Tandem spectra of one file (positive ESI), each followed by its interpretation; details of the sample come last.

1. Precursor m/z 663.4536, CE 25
663.4525 10 "C42H64O4P+ (precursor)", 607.3897 39 "C38H56O4P+ (C4H8 lost)", 551.4255 2, 551.3271 71 "C34H48O4P+"
495.2649 100 "C30H40O4P+", 439.2027 21 "C26H32O4P+", 383.1402 3 "C22H24O4P+", 342.3072 4
341.3049 4, 301.2167 2
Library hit: Tris(2,4-di-tert-butylphenyl)phosphate; C42H63O4P; [M+H]+; CC(C)(C)c1ccc(OP(=O)(Oc2ccc(C(C)(C)C)cc2C(C)(C)C)Oc2ccc(C(C)(C)C)cc2C(C)(C)C)c(C(C)(C)C)c1. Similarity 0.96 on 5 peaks. Retention time: 20.8 min.

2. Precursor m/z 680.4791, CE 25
663.4531 47 "C42H64O4P+ (NH3 lost)", 607.3905 79 "C38H56O4P+ (C4H11N lost)", 551.3270 100 "C34H48O4P+", 495.2652 75 "C30H40O4P+"
272.9429 18, 226.9510 24, 184.0727 33 "C5H15NO4P+", 90.9775 8
89.0596 10, 80.0503 7
The ion is C42H67NO4P+. Retention time: 20.8 min.

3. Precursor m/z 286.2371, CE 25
269.2109 56 "C16H29O3+ (NH3 lost)", 251.2002 100 "C16H27O2+ (H2O + NH3 lost)", 233.1902 15 "C16H25O+ (2 H2O + NH3 lost)", 223.2051 17 "C15H27O+ (CH5NO2 lost)"
215.1803 9 "C16H23+ (H9NO3 lost)", 155.1429 15 "C10H19O+", 143.1901 9, 81.0700 8 "C6H9+"
Ion C16H32NO3+, likely [M+NH4]+ of C16H28O3; structure open. Retention time: 20.7 min.

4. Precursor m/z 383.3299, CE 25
383.3299 100 "C27H43O+ (precursor)", 365.3173 2, 336.8935 2, 301.2205 2
247.2418 2 "C18H31+", 135.1168 1 "C10H15+", 109.1011 1 "C8H13+", 95.0860 2 "C7H11+"
83.0863 1 "C6H11+", 81.0703 5 "C6H9+"
The ion is C27H43O+. Retention time: 20.8 min.
Possible structures (probability): 3,5-cholestadien-7-one, CC(C)CCCC(C)C1CCC2C3C(=O)C=C4C=CCCC4(C)C3CCC12C as [M+H]+: 0.30; 7-Oxocholesterol, CC(C)CCCC(C)C1CCC2C3C(=O)C=C4CC(O)CCC4(C)C3CCC12C as [M+H-H2O]+: 0.13; CC(C)CCCC(C)C1CCC2C3C(C=O)=C4C=CCCC4(C)C3CCC12C as [M+H]+: 0.07; CC1=C(C#CC2=CCCC3(C)C2CCC3C(C)CCCC(C)C)CC(O)CC1 as [M+H]+: 0.05; CC(C)CCCC(C)C1CCC2C3CC(=O)C4=CC=CCC4(C)C3CCC12C as [M+H]+: 0.03; none of these: 0.42

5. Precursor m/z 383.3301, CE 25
383.3297 100 "C27H43O+ (precursor)", 365.3194 1 "C27H41+ (H2O lost)", 336.8937 1, 247.2419 2 "C18H31+"
175.1117 1 "C12H15O+", 163.1481 1 "C12H19+", 157.1006 1 "C12H13+", 109.1017 2 "C8H13+"
95.0857 2 "C7H11+", 81.0703 5 "C6H9+"
The ion is C27H43O+. Retention time: 20.7 min.

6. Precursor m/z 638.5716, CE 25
603.5330 100 "C39H71O4+ (H2O + NH3 lost)", 384.8195 9, 341.3039 45, 339.2881 37
337.2722 45, 301.2391 10 "C17H33O4+", 184.0726 10, 109.1010 11 "C8H13+"
95.0855 15 "C7H11+", 81.0702 9 "C6H9+"
[M+NH4]+ of DG 36:2, C39H72O5 (rule-based lipid annotation). Sum composition; the individual chains are not resolved. Retention time: 20.7 min.

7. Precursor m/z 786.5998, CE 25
786.6006 6 "C44H85NO8P+ (precursor)", 645.4876 1, 378.9028 2, 301.2305 3
242.9253 5, 226.9508 2, 184.0729 100 "C5H15NO4P+", 125.0000 2
104.1073 1, 86.0968 3
Fragments are those of a phosphatidylcholine. Mass fits PC 36:2, C44H84NO8P, as [M+H]+. Only the total of carbons and double bonds is known. Retention time: 20.7 min.

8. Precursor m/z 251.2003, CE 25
251.2001 100 "C16H27O2+ (precursor)", 233.1893 33 "C16H25O+ (H2O lost)", 215.1787 32, 121.1012 32 "C9H13+"
119.0857 20 "C9H11+", 109.1011 22 "C8H13+", 107.0856 23 "C8H11+", 95.0858 32 "C7H11+"
93.0701 22 "C7H9+", 81.0703 31 "C6H9+"
The ion is C16H27O2+. Retention time: 20.7 min.

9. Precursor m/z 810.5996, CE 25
810.6032 6 "C46H85NO8P+ (precursor)", 301.2307 2, 184.0730 100 "C5H15NO4P+", 124.9994 2
86.0969 4 "C5H12N+"
Ion C46H85NO8P+, likely [M+H]+ of C46H84NO8P; structure open. Retention time: 20.7 min.

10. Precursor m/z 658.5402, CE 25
623.5023 18 "C41H67O4+ (H2O + NH3 lost)", 385.2726 10 "C25H37O3+", 337.2736 13 "C21H37O3+", 313.2733 100 "C19H37O3+"
311.2383 10 "C22H31O+", 301.2411 12 "C20H31NO+•", 301.2050 9, 133.0862 15
95.0862 14 "C7H11+", 89.0601 18
Ion C41H72NO5+, likely [M+NH4]+ of C41H68O5; structure open. Class: Glycerolipids. Retention time: 20.8 min.

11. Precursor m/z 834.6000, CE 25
834.6085 2 "C48H85NO8P+ (precursor)", 649.5139 1, 575.5007 1, 301.2400 2
207.9981 5, 184.0730 100 "C5H15NO4P+", 124.9997 3, 86.0967 4 "C5H12N+"
PC 40:6, C48H84NO8P, [M+H]+; phosphatidylcholine by its class-specific fragments. Retention time: 20.8 min.

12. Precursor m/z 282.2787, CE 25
282.2779 100 "C18H36NO+ (precursor)", 265.2525 15 "C18H33O+ (NH3 lost)", 247.2415 17 "C18H31+ (H2O + NH3 lost)", 121.1012 8 "C9H13+"
114.0910 8 "C6H12NO+", 111.1165 8 "C8H15+", 97.1014 11 "C7H13+", 95.0854 8 "C7H11+"
83.0858 9 "C6H11+", 81.0704 8 "C6H9+"
Tentative: FA 18:1 amide (C18H35NO, [M+H]+). Retention time: 20.7 min.

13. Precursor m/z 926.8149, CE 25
653.5462 33, 629.5458 100, 627.5315 92, 599.5032 45 "C39H67O4+"
301.2202 50, 121.1012 32 "C9H13+", 109.1010 37 "C8H13+", 97.1013 33 "C7H13+"
95.0857 54 "C7H11+", 81.0701 56 "C6H9+"
[M+NH4]+ of TG 56:5, C59H104O6 (rule-based lipid annotation). Sum composition; the individual chains are not resolved. Retention time: 20.7 min.

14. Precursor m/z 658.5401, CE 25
623.5025 20 "C41H67O4+ (H2O + NH3 lost)", 385.2728 8 "C25H37O3+", 337.2731 9 "C21H37O3+", 313.2733 100 "C19H37O3+"
227.1792 8 "C17H23+", 133.0861 17, 95.0864 10 "C7H11+", 93.0701 9 "C7H9+"
89.0602 24, 81.0701 13 "C6H9+"
Ion C41H72NO5+, likely [M+NH4]+ of C41H68O5; structure open. Retention time: 20.7 min.

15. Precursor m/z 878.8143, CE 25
605.5476 71, 604.5378 9, 579.5324 100, 578.5214 12
577.5172 91, 576.5055 9, 109.1012 10 "C8H13+", 95.0858 15 "C7H11+"
83.0859 9 "C6H11+", 81.0703 10 "C6H9+"
[M+NH4]+ of TG 52:1, C55H104O6 (rule-based lipid annotation). Sum composition; the individual chains are not resolved. Retention time: 20.7 min.

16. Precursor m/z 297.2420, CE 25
279.2315 100 "C18H31O2+ (H2O lost)", 261.2216 20 "C18H29O+ (2 H2O lost)", 243.2100 21 "C18H27+ (3 H2O lost)", 135.1169 16 "C10H15+"
121.1012 22 "C9H13+", 109.1014 21 "C8H13+", 107.0855 16 "C8H11+", 95.0857 33 "C7H11+"
83.0857 17 "C6H11+", 81.0701 19 "C6H9+"
The ion is C18H33O3+. Retention time: 20.8 min.

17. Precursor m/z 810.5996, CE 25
810.6033 9 "C46H85NO8P+ (precursor)", 751.5679 1, 301.2204 1, 184.0730 100 "C5H15NO4P+"
124.9997 1, 86.0968 3
Lipid: PC 38:4 (C46H84NO8P, [M+H]+). Only the total of carbons and double bonds is known. Retention time: 20.8 min.

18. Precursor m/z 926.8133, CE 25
653.5477 23, 629.5555 100, 627.5338 75 "C41H71O4+", 605.5489 35 "C39H73O4+"
603.5330 32 "C39H71O4+", 601.5182 35 "C39H69O4+", 599.5027 56 "C39H67O4+", 577.5159 24
95.0858 38 "C7H11+", 81.0703 37 "C6H9+"
Lipid: TG 56:5 (C59H104O6, [M+NH4]+). Retention time: 20.9 min.

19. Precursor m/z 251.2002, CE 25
251.2009 100 "C16H27O2+ (precursor)", 233.1898 36 "C16H25O+ (H2O lost)", 215.1797 32 "C16H23+ (2 H2O lost)", 135.0801 24 "C9H11O+"
121.1014 29 "C9H13+", 109.1016 24 "C8H13+", 107.0857 28 "C8H11+", 95.0858 30 "C7H11+"
93.0701 28 "C7H9+", 81.0704 27 "C6H9+"
The ion is C16H27O2+. Retention time: 20.8 min.

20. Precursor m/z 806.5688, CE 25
806.5687 4 "C46H81NO8P+ (precursor)", 184.0730 100 "C5H15NO4P+", 125.0001 2, 86.0969 5 "C5H12N+"
[M+H]+ of PC 38:6, C46H80NO8P. Retention time: 20.6 min.

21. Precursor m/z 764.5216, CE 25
623.5027 34, 575.5024 3, 424.8963 3, 301.2346 5
288.9207 7, 184.0723 2, 109.1016 3, 102.1279 100 "C6H16N+"
95.0860 2, 81.0700 3
PE 38:6, C43H74NO8P, [M+H]+; phosphatidylethanolamine by its class-specific fragments. Retention time: 20.8 min.

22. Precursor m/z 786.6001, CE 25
786.6028 4 "C44H85NO8P+ (precursor)", 242.9246 1, 184.1119 1, 184.0729 100 "C5H15NO4P+"
124.9996 2, 86.0967 4 "C5H12N+"
PC 36:2, C44H84NO8P, [M+H]+; phosphatidylcholine by its class-specific fragments. Retention time: 20.8 min.

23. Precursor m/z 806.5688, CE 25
806.5651 5 "C46H81NO8P+ (precursor)", 184.0729 100 "C5H15NO4P+", 124.9997 3, 86.0969 5 "C5H12N+"
[M+H]+ of PC 38:6, C46H80NO8P. Retention time: 20.7 min.

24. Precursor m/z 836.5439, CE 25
651.5343 100, 341.3011 6, 301.2362 6, 227.0782 5
227.0573 5, 207.9968 7, 184.0731 45, 109.1012 6 "C8H13+"
95.0857 7 "C7H11+", 79.0545 6 "C6H7+"
Lipid: PS 40:6 (C46H78NO10P, [M+H]+). Sum composition; the individual chains are not resolved. Retention time: 20.7 min.

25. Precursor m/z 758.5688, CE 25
758.5688 7 "C42H81NO8P+ (precursor)", 184.0730 100 "C5H15NO4P+", 124.9997 1, 86.0967 3
[M+H]+ of PC 34:2, C42H80NO8P. Retention time: 20.7 min.

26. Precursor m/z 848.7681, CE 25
577.5162 12, 575.5020 100 "C37H67O4+", 551.5018 42 "C35H67O4+", 549.4860 14 "C35H65O4+"
239.2365 6 "C16H31O+", 184.0728 6, 123.1167 6 "C9H15+", 109.1012 7 "C8H13+"
95.0858 9 "C7H11+", 81.0704 6 "C6H9+"
Lipid: TG 50:2 (C53H98O6, [M+NH4]+). Retention time: 20.9 min.

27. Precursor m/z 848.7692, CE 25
577.5153 10, 575.5021 100 "C37H67O4+", 551.5017 45 "C35H67O4+", 549.4866 11 "C35H65O4+"
239.2365 6 "C16H31O+", 123.1168 4 "C9H15+", 109.1011 6 "C8H13+", 95.0858 10 "C7H11+"
83.0860 5 "C6H11+", 81.0704 8 "C6H9+"
triacylglycerol; TG 50:2; C53H98O6; [M+NH4]+. Sum composition; the individual chains are not resolved. Retention time: 20.6 min.

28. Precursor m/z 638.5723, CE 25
624.4740 10, 603.5331 100 "C39H71O4+ (H2O + NH3 lost)", 369.4436 13, 341.3034 50
339.2874 43, 337.2715 48, 184.0728 75, 121.1004 13 "C9H13+"
95.0854 14 "C7H11+", 81.0702 14 "C6H9+"
Lipid: DG 36:2 (C39H72O5, [M+NH4]+). Retention time: 20.8 min.

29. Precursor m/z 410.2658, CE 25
393.2390 16 "C19H38O6P+ (NH3 lost)", 301.2293 11, 239.2367 29 "C16H31O+", 155.0099 100 "C3H8O5P+"
133.1634 7, 109.1015 8 "C8H13+", 98.9844 7 "H4O4P+", 95.0857 10 "C7H11+"
85.1015 7 "C6H13+", 83.0860 9 "C6H11+"
Level 4: C19H41NO6P+. Retention time: 20.8 min.

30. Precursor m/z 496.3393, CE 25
496.3397 43 "C24H51NO7P+ (precursor)", 478.3282 12 "C24H49NO6P+ (H2O lost)", 301.2294 6, 283.1758 14
184.1013 6, 184.0733 100 "C5H15NO4P+", 133.0860 15, 104.1072 62 "C5H14NO+"
89.0602 15, 86.0966 6 "C5H12N+"
Fragments are those of a lysophosphatidylcholine. Mass fits LPC 16:0, C24H50NO7P, as [M+H]+. Retention time: 20.7 min.

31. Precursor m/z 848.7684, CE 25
577.5197 9 "C37H69O4+", 575.5023 100 "C37H67O4+", 551.5017 43 "C35H67O4+", 549.4879 11 "C35H65O4+"
301.2340 5, 239.2372 8 "C16H31O+", 109.1014 8 "C8H13+", 95.0859 14 "C7H11+"
83.0860 5 "C6H11+", 81.0703 9 "C6H9+"
triacylglycerol; TG 50:2; C53H98O6; [M+NH4]+. Retention time: 20.8 min.

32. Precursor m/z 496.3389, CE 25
496.3394 26 "C24H51NO7P+ (precursor)", 478.3279 12 "C24H49NO6P+ (H2O lost)", 440.2048 3, 384.1427 2
313.2725 3, 184.0729 100 "C5H15NO4P+", 133.0860 3, 104.1071 67 "C5H14NO+"
89.0598 2, 86.0965 4 "C5H12N+"
LPC 16:0, C24H50NO7P, [M+H]+; lysophosphatidylcholine by its class-specific fragments. Retention time: 20.9 min.

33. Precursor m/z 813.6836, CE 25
628.5357 5, 627.5353 1, 342.3084 2, 341.3031 2
185.0760 3, 184.0730 100 "C5H15NO4P+", 124.9998 3, 86.0969 5 "C5H12N+"
sphingomyelin; SM 42:2;O2; C47H93N2O6P; [M+H]+. Sum composition; the individual chains are not resolved. Retention time: 20.8 min.

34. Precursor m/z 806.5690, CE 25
806.5657 3 "C46H81NO8P+ (precursor)", 184.0728 100 "C5H15NO4P+", 124.9997 2, 86.0968 5 "C5H12N+"
[M+H]+ of PC 38:6, C46H80NO8P. Retention time: 20.9 min.

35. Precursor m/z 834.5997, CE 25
834.5992 5 "C48H85NO8P+ (precursor)", 207.9977 1, 184.0730 100 "C5H15NO4P+", 124.9997 2
86.0968 4
Ion C48H85NO8P+, likely [M+H]+ of C48H84NO8P; structure open. Retention time: 20.9 min.

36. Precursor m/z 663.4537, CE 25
663.4553 10 "C42H64O4P+ (precursor)", 607.3904 41 "C38H56O4P+ (C4H8 lost)", 555.3210 1, 551.3273 72 "C34H48O4P+"
495.2650 100 "C30H40O4P+", 439.2023 22 "C26H32O4P+", 383.1408 3 "C22H24O4P+", 342.3083 4
341.3060 4, 301.2238 2
C42H63O4P, seen as [M+H]+. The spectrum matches Tris(2,4-di-tert-butylphenyl)phosphate, CC(C)(C)c1ccc(OP(=O)(Oc2ccc(C(C)(C)C)cc2C(C)(C)C)Oc2ccc(C(C)(C)C)cc2C(C)(C)C)c(C(C)(C)C)c1 (MSI level 2). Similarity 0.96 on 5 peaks. Retention time: 20.6 min.

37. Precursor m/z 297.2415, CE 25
279.2310 100 "C18H31O2+ (H2O lost)", 261.2201 32, 243.2095 25, 135.1168 14 "C10H15+"
121.1012 26 "C9H13+", 109.1012 13 "C8H13+", 100.0761 11, 99.0810 11 "C6H11O+"
95.0858 30 "C7H11+", 81.0703 21 "C6H9+"
The ion is C18H33O3+. Retention time: 20.7 min.

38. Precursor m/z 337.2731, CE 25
337.2733 100 "C21H37O3+ (precursor)", 301.2255 7, 242.8270 6, 109.1015 11 "C8H13+"
107.0859 6 "C8H11+", 95.0860 20 "C7H11+", 93.0703 9 "C7H9+", 91.0546 6 "C7H7+"
83.0860 7 "C6H11+", 81.0705 18 "C6H9+"
The ion is C21H37O3+. May be an in-source fragment. Retention time: 20.6 min.

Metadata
Source: Mus musculus
Acquired on: Thermo Q Exactive Plus Orbitrap
Sample: treatment: 24 h fasting, no NAC; method: positive mode, reversed phase C18; material: liver; genotype: wild type
Project: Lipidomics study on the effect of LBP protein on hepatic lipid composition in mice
